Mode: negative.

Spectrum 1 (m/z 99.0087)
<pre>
#1 Peak: 55.0190 / 69 = C3H3O- (CO2 lost)
#2 Peak: 58.0898 / 5
#3 Peak: 59.0138 / 29
#4 Peak: 99.0089 / 100 = C4H3O3- precursor
</pre>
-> C4H3O3-; most likely C4H4O3 as [M-H]-. No structure assigned. Eluted at 332 s. Energy setting: 40.
Chance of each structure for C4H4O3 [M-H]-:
- Succinic anhydride, O=C1CCC(=O)O1 (0.34)
- 2-hydroxybuta-2,3-dienoic acid, C=C=C(O)C(=O)O (0.06)
- 4-oxobut-3-enoic acid, O=C=CCC(=O)O (0.04)
- 3-methyloxirene-2-carboxylic acid, CC1=C(C(=O)O)O1 (0.04)
- none of these (0.52)

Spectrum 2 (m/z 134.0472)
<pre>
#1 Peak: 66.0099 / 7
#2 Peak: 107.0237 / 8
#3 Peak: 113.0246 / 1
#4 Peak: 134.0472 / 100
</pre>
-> Composition C5H4N5-; not identified further. Eluted at 332 s. Energy setting: 10.

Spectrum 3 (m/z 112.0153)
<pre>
#1 Peak: 68.0015 / 20 = C2N2O-•
#2 Peak: 69.0095 / 8 = C2HN2O- (HNCO lost)
#3 Peak: 101.1361 / 8
#4 Peak: 112.0152 / 100 = C3H2N3O2- precursor
</pre>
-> C3H2N3O2-; most likely C3H3N3O2 as [M-H]-. No structure assigned. Eluted at 333 s. Energy setting: 40.
Chance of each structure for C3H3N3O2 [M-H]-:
- Nitroimidazole, O=[N+]([O-])c1ncc[nH]1 (0.30)
- 2H-1,2,4-triazine-3,5-dione, O=c1cn[nH]c(=O)[nH]1 (0.05)
- 2-amino-1H-imidazole-4,5-dione, NC1=NC(=O)C(=O)N1 (0.05)
- none of these (0.60)

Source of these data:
Mass spectrometer: Thermo Orbitrap Exploris 120
Run type: pooled QC
Sample: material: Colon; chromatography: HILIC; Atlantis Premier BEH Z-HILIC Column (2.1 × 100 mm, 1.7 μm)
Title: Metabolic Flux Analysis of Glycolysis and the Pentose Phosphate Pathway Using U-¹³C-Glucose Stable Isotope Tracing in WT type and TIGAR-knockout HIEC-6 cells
